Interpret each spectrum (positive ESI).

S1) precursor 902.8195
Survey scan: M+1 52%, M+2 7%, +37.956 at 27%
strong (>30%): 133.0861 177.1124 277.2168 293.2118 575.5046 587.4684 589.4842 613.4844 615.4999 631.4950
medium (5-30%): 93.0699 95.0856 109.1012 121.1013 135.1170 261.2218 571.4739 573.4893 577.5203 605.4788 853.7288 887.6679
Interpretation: Ion formula probably C57H108NO6+. RT = 12.4 min Energy setting: 35.
Fragment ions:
  93.0699 = C7H9+
  95.0856 = C7H11+
  109.1012 = C8H13+
  121.1013 = C9H13+
  135.1170 = C10H15+
  261.2218 = C18H29O+
  277.2168 = C18H29O2+
  293.2118 = C18H29O3+
  573.4893 = C37H65O4+
  575.5046 = C37H67O4+
  577.5203 = C37H69O4+
  589.4842 = C37H65O5+
  605.4788 = C37H65O6+

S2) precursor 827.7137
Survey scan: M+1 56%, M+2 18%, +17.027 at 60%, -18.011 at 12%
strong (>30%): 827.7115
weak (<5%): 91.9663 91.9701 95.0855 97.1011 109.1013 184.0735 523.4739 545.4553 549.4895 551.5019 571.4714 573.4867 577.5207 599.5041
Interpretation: C51H96NaO6+; most likely C51H96O6 as [M+Na]+. No structure assigned. Likely class: Glycerolipids. RT = 12.4 min Energy setting: 35.
Fragment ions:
  95.0855 = C7H11+
  97.1011 = C7H13+
  109.1013 = C8H13+
  184.0735 = C9H12O4+•
  523.4739 = C33H63O4+
  549.4895 = C35H65O4+
  571.4714 = C35H64NaO4+
  577.5207 = C37H69O4+
  827.7115 = precursor

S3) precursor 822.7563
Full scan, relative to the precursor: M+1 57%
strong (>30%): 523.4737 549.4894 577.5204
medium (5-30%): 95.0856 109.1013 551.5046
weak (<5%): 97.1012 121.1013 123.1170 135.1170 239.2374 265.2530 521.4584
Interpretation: [M+NH4]+ of TG 48:1, C51H96O6 (rule-based lipid annotation). RT = 12.5 min Energy setting: 35.
Fragment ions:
  95.0856 = C7H11+
  109.1013 = C8H13+
  521.4584 = C33H61O4+
  523.4737 = C33H63O4+
  549.4894 = C35H65O4+
  551.5046 = C35H67O4+
  577.5204 = C37H69O4+

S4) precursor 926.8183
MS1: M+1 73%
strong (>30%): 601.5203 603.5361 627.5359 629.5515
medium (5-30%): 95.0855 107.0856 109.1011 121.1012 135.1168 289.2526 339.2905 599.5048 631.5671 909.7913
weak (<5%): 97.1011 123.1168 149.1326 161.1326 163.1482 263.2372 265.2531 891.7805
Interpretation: triacylglycerol; TG 56:5; C59H104O6; [M+NH4]+. RT = 12.5 min Energy setting: 35.
Fragment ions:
  95.0855 = C7H11+
  97.1011 = C7H13+
  107.0856 = C8H11+
  109.1011 = C8H13+
  121.1012 = C9H13+
  123.1168 = C9H15+
  135.1168 = C10H15+
  265.2531 = C18H33O+
  289.2526 = C20H33O+
  339.2905 = C21H39O3+
  599.5048 = C39H67O4+
  601.5203 = C39H69O4+
  603.5361 = C39H71O4+
  627.5359 = C41H71O4+
  629.5515 = C41H73O4+
  631.5671 = C41H75O4+
  909.7913 = C59H105O6+ (loss of NH3)

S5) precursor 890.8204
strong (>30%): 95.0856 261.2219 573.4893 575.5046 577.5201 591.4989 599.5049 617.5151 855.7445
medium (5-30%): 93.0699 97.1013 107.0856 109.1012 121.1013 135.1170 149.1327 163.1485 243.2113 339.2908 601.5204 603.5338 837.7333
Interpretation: Ion formula probably C56H108NO6+. RT = 12.6 min Energy setting: 35.
Fragment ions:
  93.0699 = C7H9+
  95.0856 = C7H11+
  97.1013 = C7H13+
  107.0856 = C8H11+
  109.1012 = C8H13+
  121.1013 = C9H13+
  135.1170 = C10H15+
  149.1327 = C11H17+
  163.1485 = C12H19+
  243.2113 = C18H27+
  261.2219 = C18H29O+
  339.2908 = C21H39O3+
  575.5046 = C37H67O4+
  577.5201 = C37H69O4+
  591.4989 = C37H67O5+
  603.5338 = C39H71O4+

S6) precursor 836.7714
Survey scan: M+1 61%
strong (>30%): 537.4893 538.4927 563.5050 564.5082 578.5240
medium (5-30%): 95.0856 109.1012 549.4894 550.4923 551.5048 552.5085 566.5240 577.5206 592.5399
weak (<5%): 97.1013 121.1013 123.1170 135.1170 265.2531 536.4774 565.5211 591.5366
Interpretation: Lipid: TG 49:1 (C52H98O6, [M+NH4]+). RT = 12.7 min Energy setting: 35.
Fragment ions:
  95.0856 = C7H11+
  97.1013 = C7H13+
  109.1012 = C8H13+
  537.4893 = C34H65O4+
  549.4894 = C35H65O4+
  551.5048 = C35H67O4+
  563.5050 = C36H67O4+
  577.5206 = C37H69O4+

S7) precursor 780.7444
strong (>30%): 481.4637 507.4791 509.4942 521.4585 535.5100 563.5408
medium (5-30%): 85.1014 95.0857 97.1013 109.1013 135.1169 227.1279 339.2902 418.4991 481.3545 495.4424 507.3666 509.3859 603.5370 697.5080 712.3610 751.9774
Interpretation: C49H98NO5+; most likely C49H94O5 as [M+NH4]+. No structure assigned. Likely class: Glycerolipids. RT = 12.7 min Energy setting: 35.
Fragment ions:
  85.1014 = C6H13+
  95.0857 = C7H11+
  97.1013 = C7H13+
  109.1013 = C8H13+
  135.1169 = C10H15+
  227.1279 = C12H19O4+
  339.2902 = C21H39O3+
  481.4637 = C31H61O3+
  495.4424 = C31H59O4+
  507.4791 = C33H63O3+
  509.4942 = C33H65O3+
  535.5100 = C35H67O3+
  563.5408 = C37H71O3+

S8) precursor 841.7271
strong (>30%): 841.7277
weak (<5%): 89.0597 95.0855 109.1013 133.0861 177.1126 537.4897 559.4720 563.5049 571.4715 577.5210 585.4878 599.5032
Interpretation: C52H98NaO6+; most likely C52H98O6 as [M+Na]+. No structure assigned. Likely class: Glycerolipids. RT = 12.7 min Energy setting: 35.
Fragment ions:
  95.0855 = C7H11+
  109.1013 = C8H13+
  537.4897 = C34H65O4+
  563.5049 = C36H67O4+
  571.4715 = C35H64NaO4+
  577.5210 = C37H69O4+
  585.4878 = C36H66NaO4+
  599.5032 = C37H68NaO4+
  841.7277 = precursor

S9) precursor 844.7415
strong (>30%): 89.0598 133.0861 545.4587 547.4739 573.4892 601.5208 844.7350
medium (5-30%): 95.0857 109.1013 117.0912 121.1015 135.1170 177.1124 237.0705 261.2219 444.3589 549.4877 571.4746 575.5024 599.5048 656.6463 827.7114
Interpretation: C53H98NO6+; most likely C53H94O6 as [M+NH4]+. No structure assigned. Likely class: Glycerolipids. RT = 12.7 min Energy setting: 35.
Fragment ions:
  95.0857 = C7H11+
  109.1013 = C8H13+
  117.0912 = C6H13O2+
  121.1015 = C9H13+
  135.1170 = C10H15+
  261.2219 = C18H29O+
  545.4587 = C35H61O4+
  547.4739 = C35H63O4+
  549.4877 = C35H65O4+
  571.4746 = C37H63O4+
  573.4892 = C37H65O4+
  575.5024 = C37H67O4+
  599.5048 = C39H67O4+
  601.5208 = C39H69O4+
  827.7114 = C53H95O6+ (loss of NH3)
  844.7350 = precursor

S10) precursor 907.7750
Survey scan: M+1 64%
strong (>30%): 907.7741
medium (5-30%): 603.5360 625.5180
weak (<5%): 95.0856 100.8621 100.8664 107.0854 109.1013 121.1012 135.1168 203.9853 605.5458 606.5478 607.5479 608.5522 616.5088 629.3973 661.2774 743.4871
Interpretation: C57H104NaO6+; most likely C57H104O6 as [M+Na]+. No structure assigned. Likely class: Glycerolipids. RT = 12.9 min Energy setting: 35.
Fragment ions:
  95.0856 = C7H11+
  107.0854 = C8H11+
  109.1013 = C8H13+
  121.1012 = C9H13+
  135.1168 = C10H15+
  603.5360 = C39H71O4+
  607.5479 = C42H71O2+
  907.7741 = precursor

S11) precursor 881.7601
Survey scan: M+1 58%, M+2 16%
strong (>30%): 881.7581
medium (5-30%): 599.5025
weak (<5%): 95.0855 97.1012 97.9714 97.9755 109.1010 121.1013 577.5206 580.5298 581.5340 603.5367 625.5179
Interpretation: C55H102NaO6+; most likely C55H102O6 as [M+Na]+. No structure assigned. Likely class: Glycerolipids. RT = 12.9 min Energy setting: 35.
Fragment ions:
  95.0855 = C7H11+
  97.1012 = C7H13+
  109.1010 = C8H13+
  121.1013 = C9H13+
  577.5206 = C37H69O4+
  603.5367 = C39H71O4+
  625.5179 = C39H70NaO4+
  881.7581 = precursor

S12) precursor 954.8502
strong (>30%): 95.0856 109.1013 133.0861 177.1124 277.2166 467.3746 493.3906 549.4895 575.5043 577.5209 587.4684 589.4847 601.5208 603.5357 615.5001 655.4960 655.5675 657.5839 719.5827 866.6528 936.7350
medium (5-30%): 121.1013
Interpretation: [M+NH4]+ of TG 58:5, C61H108O6 (rule-based lipid annotation). Only the total of carbons and double bonds is known. RT = 13.0 min Energy setting: 35.
Fragment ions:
  95.0856 = C7H11+
  109.1013 = C8H13+
  121.1013 = C9H13+
  277.2166 = C18H29O2+
  467.3746 = C28H51O5+
  493.3906 = C30H53O5+
  549.4895 = C35H65O4+
  575.5043 = C37H67O4+
  577.5209 = C37H69O4+
  587.4684 = C37H63O5+
  589.4847 = C37H65O5+
  601.5208 = C39H69O4+
  603.5357 = C39H71O4+
  615.5001 = C39H67O5+
  655.5675 = C43H75O4+
  657.5839 = C43H77O4+

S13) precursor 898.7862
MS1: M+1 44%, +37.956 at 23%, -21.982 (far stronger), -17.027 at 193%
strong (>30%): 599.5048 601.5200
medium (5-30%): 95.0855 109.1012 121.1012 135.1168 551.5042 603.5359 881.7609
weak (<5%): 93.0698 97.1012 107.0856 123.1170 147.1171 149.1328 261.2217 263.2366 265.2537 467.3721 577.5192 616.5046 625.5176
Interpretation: C57H104NO6+; most likely C57H100O6 as [M+NH4]+. No structure assigned. Likely class: Glycerolipids. RT = 13.1 min Energy setting: 35.
Fragment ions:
  93.0698 = C7H9+
  95.0855 = C7H11+
  107.0856 = C8H11+
  109.1012 = C8H13+
  121.1012 = C9H13+
  135.1168 = C10H15+
  265.2537 = C18H33O+
  467.3721 = C28H51O5+
  551.5042 = C35H67O4+
  599.5048 = C39H67O4+
  601.5200 = C39H69O4+
  603.5359 = C39H71O4+
  625.5176 = C41H69O4+
  881.7609 = C57H101O6+ (loss of NH3)

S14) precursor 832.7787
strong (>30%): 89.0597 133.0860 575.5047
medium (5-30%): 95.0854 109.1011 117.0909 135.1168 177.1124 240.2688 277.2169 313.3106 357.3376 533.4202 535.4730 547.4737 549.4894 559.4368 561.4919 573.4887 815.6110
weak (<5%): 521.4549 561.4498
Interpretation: C53H102NO5+; most likely C53H98O5 as [M+NH4]+. No structure assigned. Likely class: Glycerolipids. RT = 13.1 min Energy setting: 35.
Fragment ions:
  95.0854 = C7H11+
  109.1011 = C8H13+
  117.0909 = C6H13O2+
  135.1168 = C10H15+
  240.2688 = C16H34N+
  277.2169 = C18H29O2+
  313.3106 = C20H41O2+
  357.3376 = C22H45O3+
  521.4549 = C33H61O4+
  535.4730 = C34H63O4+
  547.4737 = C35H63O4+
  549.4894 = C35H65O4+
  575.5047 = C37H67O4+

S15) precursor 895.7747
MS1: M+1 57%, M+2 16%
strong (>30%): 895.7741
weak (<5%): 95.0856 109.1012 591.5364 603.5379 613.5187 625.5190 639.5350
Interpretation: C56H104NaO6+; most likely C56H104O6 as [M+Na]+. No structure assigned. Likely class: Glycerolipids. RT = 13.1 min Energy setting: 35.
Fragment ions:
  95.0856 = C7H11+
  109.1012 = C8H13+
  591.5364 = C38H71O4+
  625.5190 = C39H70NaO4+
  639.5350 = C40H72NaO4+
  895.7741 = precursor

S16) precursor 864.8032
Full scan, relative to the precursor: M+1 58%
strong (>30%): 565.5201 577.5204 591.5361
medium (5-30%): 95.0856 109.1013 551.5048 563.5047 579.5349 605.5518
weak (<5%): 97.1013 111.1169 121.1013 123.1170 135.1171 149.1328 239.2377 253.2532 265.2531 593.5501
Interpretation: Lipid: TG 51:1 (C54H102O6, [M+NH4]+). RT = 13.1 min Energy setting: 35.
Fragment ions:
  95.0856 = C7H11+
  97.1013 = C7H13+
  109.1013 = C8H13+
  135.1171 = C10H15+
  265.2531 = C18H33O+
  551.5048 = C35H67O4+
  563.5047 = C36H67O4+
  565.5201 = C36H69O4+
  577.5204 = C37H69O4+
  579.5349 = C37H71O4+
  591.5361 = C38H71O4+
  605.5518 = C39H73O4+

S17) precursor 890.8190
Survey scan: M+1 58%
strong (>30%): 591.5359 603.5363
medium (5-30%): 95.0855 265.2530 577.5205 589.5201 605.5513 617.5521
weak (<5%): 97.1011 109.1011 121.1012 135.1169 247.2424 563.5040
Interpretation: Level 3: TG 53:2 | C56H104O6 | [M+NH4]+. RT = 13.1 min Energy setting: 35.
Fragment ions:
  95.0855 = C7H11+
  265.2530 = C18H33O+
  577.5205 = C37H69O4+
  589.5201 = C38H69O4+
  591.5359 = C38H71O4+
  603.5363 = C39H71O4+
  605.5513 = C39H73O4+
  617.5521 = C40H73O4+

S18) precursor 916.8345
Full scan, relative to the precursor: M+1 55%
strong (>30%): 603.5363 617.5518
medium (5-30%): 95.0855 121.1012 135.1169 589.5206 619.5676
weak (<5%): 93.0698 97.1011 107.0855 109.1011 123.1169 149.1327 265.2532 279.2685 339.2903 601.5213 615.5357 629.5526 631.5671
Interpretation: [M+NH4]+ of TG 55:3, C58H106O6 (rule-based lipid annotation). RT = 13.1 min Energy setting: 35.
Fragment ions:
  95.0855 = C7H11+
  109.1011 = C8H13+
  121.1012 = C9H13+
  135.1169 = C10H15+
  265.2532 = C18H33O+
  589.5206 = C38H69O4+
  601.5213 = C39H69O4+
  603.5363 = C39H71O4+
  617.5518 = C40H73O4+
  619.5676 = C40H75O4+

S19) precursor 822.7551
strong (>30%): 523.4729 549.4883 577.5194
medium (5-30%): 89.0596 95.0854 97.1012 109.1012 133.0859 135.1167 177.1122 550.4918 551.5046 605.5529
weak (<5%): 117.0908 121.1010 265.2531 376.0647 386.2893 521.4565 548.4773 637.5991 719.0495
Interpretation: C51H100NO6+; most likely C51H96O6 as [M+NH4]+. No structure assigned. Likely class: Glycerolipids. RT = 13.2 min Energy setting: 35.
Fragment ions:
  95.0854 = C7H11+
  97.1012 = C7H13+
  109.1012 = C8H13+
  117.0908 = C6H13O2+
  121.1010 = C9H13+
  135.1167 = C10H15+
  521.4565 = C33H61O4+
  523.4729 = C33H63O4+
  549.4883 = C35H65O4+
  551.5046 = C35H67O4+
  577.5194 = C37H69O4+
  605.5529 = C39H73O4+

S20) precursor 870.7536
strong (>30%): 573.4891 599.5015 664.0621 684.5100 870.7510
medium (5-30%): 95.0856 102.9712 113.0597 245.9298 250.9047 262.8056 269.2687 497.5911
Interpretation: [M+NH4]+ of TG 52:5, C55H96O6 (rule-based lipid annotation). Sum composition; the individual chains are not resolved. RT = 13.3 min Energy setting: 35.
Fragment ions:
  95.0856 = C7H11+
  113.0597 = C6H9O2+
  573.4891 = C37H65O4+
  599.5015 = C39H67O4+
  870.7510 = precursor

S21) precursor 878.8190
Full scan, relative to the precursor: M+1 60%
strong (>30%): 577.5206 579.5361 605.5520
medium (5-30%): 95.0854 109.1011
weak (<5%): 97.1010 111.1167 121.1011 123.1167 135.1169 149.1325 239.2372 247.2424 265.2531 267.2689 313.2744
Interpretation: Lipid: TG 52:1 (C55H104O6, [M+NH4]+). RT = 13.4 min Energy setting: 35.
Fragment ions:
  95.0854 = C7H11+
  97.1010 = C7H13+
  109.1011 = C8H13+
  265.2531 = C18H33O+
  577.5206 = C37H69O4+
  579.5361 = C37H71O4+
  605.5520 = C39H73O4+

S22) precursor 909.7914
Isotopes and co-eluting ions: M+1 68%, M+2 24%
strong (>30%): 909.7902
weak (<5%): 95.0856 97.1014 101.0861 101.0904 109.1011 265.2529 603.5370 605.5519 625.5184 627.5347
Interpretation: C57H106NaO6+; most likely C57H106O6 as [M+Na]+. No structure assigned. Likely class: Glycerolipids. RT = 13.4 min Energy setting: 35.
Fragment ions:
  95.0856 = C7H11+
  97.1014 = C7H13+
  109.1011 = C8H13+
  265.2529 = C18H33O+
  603.5370 = C39H71O4+
  605.5519 = C39H73O4+
  625.5184 = C39H70NaO4+
  909.7902 = precursor

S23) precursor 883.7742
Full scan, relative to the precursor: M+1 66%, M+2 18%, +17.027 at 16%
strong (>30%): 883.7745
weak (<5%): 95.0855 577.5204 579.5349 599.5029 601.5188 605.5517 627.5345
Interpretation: C55H104NaO6+; most likely C55H104O6 as [M+Na]+. No structure assigned. Likely class: Glycerolipids. RT = 13.4 min Energy setting: 35.
Fragment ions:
  95.0855 = C7H11+
  577.5204 = C37H69O4+
  599.5029 = C37H68NaO4+
  605.5517 = C39H73O4+
  627.5345 = C39H72NaO4+
  883.7745 = precursor

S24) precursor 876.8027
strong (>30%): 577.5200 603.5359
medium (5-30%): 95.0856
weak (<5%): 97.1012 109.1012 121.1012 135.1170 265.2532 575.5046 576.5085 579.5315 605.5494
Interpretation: C55H106NO6+; most likely C55H102O6 as [M+NH4]+. No structure assigned. Likely class: Glycerolipids. RT = 13.4 min Energy setting: 35.
Fragment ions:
  95.0856 = C7H11+
  265.2532 = C18H33O+
  575.5046 = C37H67O4+
  577.5200 = C37H69O4+
  603.5359 = C39H71O4+

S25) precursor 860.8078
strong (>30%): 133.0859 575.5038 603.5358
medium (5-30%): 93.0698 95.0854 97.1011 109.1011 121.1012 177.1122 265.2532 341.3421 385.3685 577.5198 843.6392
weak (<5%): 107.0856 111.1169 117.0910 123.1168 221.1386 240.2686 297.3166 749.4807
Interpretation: C55H106NO5+; most likely C55H102O5 as [M+NH4]+. No structure assigned. Likely class: Glycerolipids. RT = 13.5 min Energy setting: 35.
Fragment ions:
  93.0698 = C7H9+
  95.0854 = C7H11+
  97.1011 = C7H13+
  109.1011 = C8H13+
  121.1012 = C9H13+
  265.2532 = C18H33O+
  341.3421 = C22H45O2+
  385.3685 = C24H49O3+
  575.5038 = C37H67O4+
  577.5198 = C37H69O4+
  603.5358 = C39H71O4+

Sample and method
Organism or sample type: Homo sapiens
MS platform: Obitrap ID-X Tribrid
Material: tibial bone
Method: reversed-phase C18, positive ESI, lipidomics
Decomposition stage: Fresh
Time: 2-10 days (fresh, pre-placement)
Clinical group: deceased body donor
Title: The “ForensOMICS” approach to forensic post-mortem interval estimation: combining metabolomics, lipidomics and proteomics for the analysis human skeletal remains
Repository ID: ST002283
